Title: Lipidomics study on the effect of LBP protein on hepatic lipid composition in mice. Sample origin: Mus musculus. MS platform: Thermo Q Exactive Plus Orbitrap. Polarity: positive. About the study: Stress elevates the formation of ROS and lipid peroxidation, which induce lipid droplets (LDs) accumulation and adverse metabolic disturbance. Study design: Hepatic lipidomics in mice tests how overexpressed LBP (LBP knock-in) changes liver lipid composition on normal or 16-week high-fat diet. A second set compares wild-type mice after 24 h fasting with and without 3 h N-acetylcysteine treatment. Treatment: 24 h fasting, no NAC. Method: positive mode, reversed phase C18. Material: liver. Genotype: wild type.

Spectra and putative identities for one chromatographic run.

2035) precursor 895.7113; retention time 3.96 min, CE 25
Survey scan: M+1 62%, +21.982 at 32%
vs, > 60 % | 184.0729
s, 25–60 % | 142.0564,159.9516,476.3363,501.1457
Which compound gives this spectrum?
No confident match or formula.

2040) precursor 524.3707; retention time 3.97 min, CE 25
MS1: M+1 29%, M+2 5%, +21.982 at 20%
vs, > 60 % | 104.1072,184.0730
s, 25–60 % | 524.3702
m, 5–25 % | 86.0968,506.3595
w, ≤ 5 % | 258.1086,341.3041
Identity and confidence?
Fragments are those of a lysophosphatidylcholine. Mass fits LPC 18:0, C26H54NO7P, as [M+H]+.
Peak formulas, by exact mass: 524.3702 C26H55NO7P+ (precursor); 506.3595 C26H53NO6P+ loss of H2O; 184.0730 C5H15NO4P+; 104.1072 C5H14NO+; 86.0968 C5H12N+

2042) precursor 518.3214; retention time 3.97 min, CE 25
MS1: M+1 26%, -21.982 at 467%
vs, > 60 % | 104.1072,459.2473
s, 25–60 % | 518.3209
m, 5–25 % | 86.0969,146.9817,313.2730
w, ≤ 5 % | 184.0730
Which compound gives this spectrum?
Lipid LPC 16:0 (C24H50NO7P, [M+Na]+), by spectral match. Belongs to lysophosphatidylcholine.
Peak formulas, by exact mass: 518.3209 C24H50NNaO7P+ (precursor); 459.2473 C21H41NaO7P+ loss of C3H9N; 313.2730 C19H37O3+; 146.9817 C2H5NaO4P+; 104.1072 C5H14NO+; 86.0969 C5H12N+

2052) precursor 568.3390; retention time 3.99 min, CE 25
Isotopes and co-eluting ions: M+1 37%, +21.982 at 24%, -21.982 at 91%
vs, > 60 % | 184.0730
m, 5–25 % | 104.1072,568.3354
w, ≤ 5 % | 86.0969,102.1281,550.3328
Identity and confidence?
LPC 22:6, C30H50NO7P, [M+H]+; lysophosphatidylcholine by its class-specific fragments. Double-bond position and branching are not determined.
Peak formulas, by exact mass: 568.3354 C30H51NO7P+ (precursor); 184.0730 C5H15NO4P+; 104.1072 C5H14NO+; 86.0969 C5H12N+

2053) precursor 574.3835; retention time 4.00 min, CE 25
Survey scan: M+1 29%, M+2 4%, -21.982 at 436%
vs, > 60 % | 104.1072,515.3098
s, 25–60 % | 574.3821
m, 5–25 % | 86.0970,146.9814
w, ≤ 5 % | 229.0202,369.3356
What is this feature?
Ion C28H58NNaO7P+, likely [M+Na]+ of C28H58NO7P; structure open. Class: Glycerophospholipids.
Peak formulas, by exact mass: 574.3821 C28H58NNaO7P+ (precursor); 515.3098 C25H49NaO7P+ loss of C3H9N; 369.3356 C23H45O3+; 146.9814 C2H5NaO4P+; 104.1072 C5H14NO+; 86.0970 C5H12N+

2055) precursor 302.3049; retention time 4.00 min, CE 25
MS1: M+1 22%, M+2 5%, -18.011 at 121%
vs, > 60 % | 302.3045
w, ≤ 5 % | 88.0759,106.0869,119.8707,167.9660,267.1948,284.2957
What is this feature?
The ion is C18H40NO2+.
Peak formulas, by exact mass: 302.3045 C18H40NO2+ (precursor); 284.2957 C18H38NO+ loss of H2O

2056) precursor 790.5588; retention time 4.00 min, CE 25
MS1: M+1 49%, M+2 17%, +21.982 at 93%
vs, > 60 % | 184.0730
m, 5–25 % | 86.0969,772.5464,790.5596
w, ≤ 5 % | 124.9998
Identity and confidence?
Ion C42H81NO10P+, likely [M+H]+ of C42H80NO10P; structure open. Class: Glycerophospholipids.
Peak formulas, by exact mass: 790.5596 C42H81NO10P+ (precursor); 184.0730 C5H15NO4P+; 86.0969 C5H12N+

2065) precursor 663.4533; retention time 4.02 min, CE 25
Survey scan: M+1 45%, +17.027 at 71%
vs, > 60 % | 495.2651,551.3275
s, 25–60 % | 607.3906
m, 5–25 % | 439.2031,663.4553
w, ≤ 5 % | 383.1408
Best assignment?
C42H63O4P, seen as [M+H]+. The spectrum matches Tris(2,4-di-tert-butylphenyl)phosphate, CC(C)(C)c1ccc(OP(=O)(Oc2ccc(C(C)(C)C)cc2C(C)(C)C)Oc2ccc(C(C)(C)C)cc2C(C)(C)C)c(C(C)(C)C)c1 (MSI level 2). Stereochemistry is not determined. (Organic acids and derivatives / Organic phosphoric acids and derivatives).
Peak formulas, by exact mass: 663.4553 C42H64O4P+ (precursor); 607.3906 C38H56O4P+ loss of C4H8; 551.3275 C34H48O4P+ loss of C8H16; 495.2651 C30H40O4P+ loss of C12H24; 439.2031 C26H32O4P+; 383.1408 C22H24O4P+

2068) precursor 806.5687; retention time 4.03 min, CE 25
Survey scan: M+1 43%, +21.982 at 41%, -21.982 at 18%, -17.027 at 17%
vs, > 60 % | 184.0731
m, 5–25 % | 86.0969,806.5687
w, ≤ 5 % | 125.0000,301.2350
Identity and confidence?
[M+H]+ of PC 38:6, C46H80NO8P (rule-based lipid annotation). Only the total of carbons and double bonds is known.
Peak formulas, by exact mass: 806.5687 C46H81NO8P+ (precursor); 184.0731 C5H15NO4P+; 86.0969 C5H12N+

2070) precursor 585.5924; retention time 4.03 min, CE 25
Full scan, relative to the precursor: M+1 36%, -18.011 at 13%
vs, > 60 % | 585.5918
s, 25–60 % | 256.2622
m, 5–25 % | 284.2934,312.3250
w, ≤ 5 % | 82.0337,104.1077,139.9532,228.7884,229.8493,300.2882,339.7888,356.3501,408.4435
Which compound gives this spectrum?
Unassigned.

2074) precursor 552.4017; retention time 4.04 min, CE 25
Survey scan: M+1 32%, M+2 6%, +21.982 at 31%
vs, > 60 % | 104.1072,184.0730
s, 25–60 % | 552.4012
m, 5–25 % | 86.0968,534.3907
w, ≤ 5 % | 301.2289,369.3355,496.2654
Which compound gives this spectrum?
Lipid: LPC 20:0 (C28H58NO7P, [M+H]+). Branching and the place of the chain on the backbone are not determined.
Peak formulas, by exact mass: 552.4012 C28H59NO7P+ (precursor); 534.3907 C28H57NO6P+ loss of H2O; 184.0730 C5H15NO4P+; 104.1072 C5H14NO+; 86.0968 C5H12N+

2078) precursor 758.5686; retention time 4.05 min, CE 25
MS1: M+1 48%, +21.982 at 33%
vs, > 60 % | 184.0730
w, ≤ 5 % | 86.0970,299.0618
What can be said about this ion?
[M+H]+ of PC 34:2, C42H80NO8P (rule-based lipid annotation).
Peak formulas, by exact mass: 184.0730 C5H15NO4P+

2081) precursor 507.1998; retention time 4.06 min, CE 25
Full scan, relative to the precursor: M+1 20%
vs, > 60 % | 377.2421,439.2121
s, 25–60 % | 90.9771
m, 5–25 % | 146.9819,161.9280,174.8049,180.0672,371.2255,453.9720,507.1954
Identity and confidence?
Not annotated.

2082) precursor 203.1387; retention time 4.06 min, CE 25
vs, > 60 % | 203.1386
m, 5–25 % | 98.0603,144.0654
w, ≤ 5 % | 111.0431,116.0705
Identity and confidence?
The ion is C9H19N2O3+.
Ranked candidates for C9H19N2O3 [M]+: C[N+](C)(C)CCCC(=O)NCC(=O)O (in silico) 13%; C[N+](C)(C)CC(=O)NCCCC(=O)O (in silico) 3%; something else 84%
Peak formulas, by exact mass: 203.1386 C9H19N2O3+ (precursor); 144.0654 C6H10NO3+ loss of C3H9N; 116.0705 C5H10NO2+ loss of C4H9NO; 98.0603 C5H8NO+ loss of C4H11NO2

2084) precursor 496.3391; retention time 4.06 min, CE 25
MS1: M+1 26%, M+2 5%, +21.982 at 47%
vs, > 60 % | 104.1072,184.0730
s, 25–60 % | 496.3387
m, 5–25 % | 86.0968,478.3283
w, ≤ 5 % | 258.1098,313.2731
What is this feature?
Lipid: LPC 16:0 (C24H50NO7P, [M+H]+). The spectrum gives chain length, not branching or attachment site.
Peak formulas, by exact mass: 496.3387 C24H51NO7P+ (precursor); 478.3283 C24H49NO6P+ loss of H2O; 184.0730 C5H15NO4P+; 104.1072 C5H14NO+; 86.0968 C5H12N+

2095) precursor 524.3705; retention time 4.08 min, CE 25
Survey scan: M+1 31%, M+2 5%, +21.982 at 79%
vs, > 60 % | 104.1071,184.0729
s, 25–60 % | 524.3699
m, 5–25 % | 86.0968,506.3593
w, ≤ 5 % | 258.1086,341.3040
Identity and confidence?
Level 3: LPC 18:0 | C26H54NO7P | [M+H]+. The spectrum gives chain length, not branching or attachment site.
Peak formulas, by exact mass: 524.3699 C26H55NO7P+ (precursor); 506.3593 C26H53NO6P+ loss of H2O; 184.0729 C5H15NO4P+; 104.1071 C5H14NO+; 86.0968 C5H12N+

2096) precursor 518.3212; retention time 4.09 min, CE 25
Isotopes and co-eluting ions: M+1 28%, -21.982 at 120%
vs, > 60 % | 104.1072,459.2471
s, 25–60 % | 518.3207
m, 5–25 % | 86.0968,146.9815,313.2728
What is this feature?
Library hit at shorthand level: LPC 16:0 | C24H50NO7P | [M+Na]+. Class: lysophosphatidylcholine.
Peak formulas, by exact mass: 518.3207 C24H50NNaO7P+ (precursor); 459.2471 C21H41NaO7P+ loss of C3H9N; 146.9815 C2H5NaO4P+; 104.1072 C5H14NO+; 86.0968 C5H12N+

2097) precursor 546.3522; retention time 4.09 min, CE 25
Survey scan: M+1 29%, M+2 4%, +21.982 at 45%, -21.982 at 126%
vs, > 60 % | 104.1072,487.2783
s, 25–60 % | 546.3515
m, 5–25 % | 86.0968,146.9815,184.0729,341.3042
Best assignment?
[M+Na]+ of LPC 18:0, C26H54NO7P; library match, given at the level the spectrum supports. Class: lysophosphatidylcholine.
Peak formulas, by exact mass: 546.3515 C26H54NNaO7P+ (precursor); 487.2783 C23H45NaO7P+ loss of C3H9N; 341.3042 C21H41O3+; 146.9815 C2H5NaO4P+; 104.1072 C5H14NO+; 86.0968 C5H12N+

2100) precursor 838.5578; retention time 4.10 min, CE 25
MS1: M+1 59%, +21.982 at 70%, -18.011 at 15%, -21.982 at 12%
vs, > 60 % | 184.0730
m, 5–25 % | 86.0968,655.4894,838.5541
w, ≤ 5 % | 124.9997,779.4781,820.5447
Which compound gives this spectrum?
The ion is C46H81NO10P+. Class: Glycerophospholipids.
Peak formulas, by exact mass: 838.5541 C46H81NO10P+ (precursor); 184.0730 C5H15NO4P+; 86.0968 C5H12N+

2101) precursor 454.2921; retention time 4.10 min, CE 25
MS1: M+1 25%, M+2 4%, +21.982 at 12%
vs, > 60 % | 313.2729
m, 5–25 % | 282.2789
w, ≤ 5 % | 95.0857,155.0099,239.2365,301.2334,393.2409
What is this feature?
Level 3: LPE 16:0 | C21H44NO7P | [M+H]+. Branching and the place of the chain on the backbone are not determined.
Peak formulas, by exact mass: 393.2409 C19H38O6P+ loss of C2H7NO; 282.2789 C18H36NO+ loss of C3H9O6P; 155.0099 C3H8O5P+

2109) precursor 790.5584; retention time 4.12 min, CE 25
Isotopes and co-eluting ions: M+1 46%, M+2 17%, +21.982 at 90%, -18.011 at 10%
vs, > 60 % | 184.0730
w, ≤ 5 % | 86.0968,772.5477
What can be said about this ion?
Ion C42H81NO10P+, likely [M+H]+ of C42H80NO10P; structure open. Class: Glycerophospholipids.
Peak formulas, by exact mass: 772.5477 C42H79NO9P+ loss of H2O; 184.0730 C5H15NO4P+; 86.0968 C5H12N+

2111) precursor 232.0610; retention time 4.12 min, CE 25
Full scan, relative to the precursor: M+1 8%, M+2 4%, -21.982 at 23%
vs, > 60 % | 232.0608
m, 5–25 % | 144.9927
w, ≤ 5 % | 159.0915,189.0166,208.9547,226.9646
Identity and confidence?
[M+Na]+ of C7H15NO4S: 3[N-Morpholino]propane sulfonic acid, O=S(=O)(O)CCCN1CCOCC1.
Ranked candidates for C7H15NO4S [M+Na]+: 3[N-Morpholino]propane sulfonic acid, O=S(=O)(O)CCCN1CCOCC1 92%; something else 8%
Peak formulas, by exact mass: 232.0608 C7H15NNaO4S+ (precursor); 144.9927 C3H6NaO3S+ loss of C4H9NO

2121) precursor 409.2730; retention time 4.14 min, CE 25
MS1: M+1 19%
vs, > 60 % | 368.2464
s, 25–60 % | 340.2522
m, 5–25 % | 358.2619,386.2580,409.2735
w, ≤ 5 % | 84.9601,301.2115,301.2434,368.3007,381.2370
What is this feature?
No confident match or formula.

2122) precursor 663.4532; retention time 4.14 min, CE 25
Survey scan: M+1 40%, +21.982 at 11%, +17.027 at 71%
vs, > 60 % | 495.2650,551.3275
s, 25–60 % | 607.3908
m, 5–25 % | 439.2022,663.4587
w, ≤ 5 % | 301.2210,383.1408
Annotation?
Putatively Tris(2,4-di-tert-butylphenyl)phosphate (C42H63O4P, [M+H]+): C(C)(C)(C)c1cc(C(C)(C)C)ccc1OP(=O)(Oc1ccc(C(C)(C)C)cc1C(C)(C)C)Oc1ccc(C(C)(C)C)cc1C(C)(C)C. Compound class: Organic acids and derivatives / Organic phosphoric acids and derivatives.
Peak formulas, by exact mass: 663.4587 C42H64O4P+ (precursor); 607.3908 C38H56O4P+ loss of C4H8; 551.3275 C34H48O4P+ loss of C8H16; 495.2650 C30H40O4P+ loss of C12H24; 439.2022 C26H32O4P+; 383.1408 C22H24O4P+

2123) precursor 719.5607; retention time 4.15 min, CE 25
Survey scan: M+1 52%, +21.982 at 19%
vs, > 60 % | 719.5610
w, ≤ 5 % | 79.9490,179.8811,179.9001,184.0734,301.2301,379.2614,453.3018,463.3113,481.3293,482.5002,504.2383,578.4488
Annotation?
No confident match or formula.
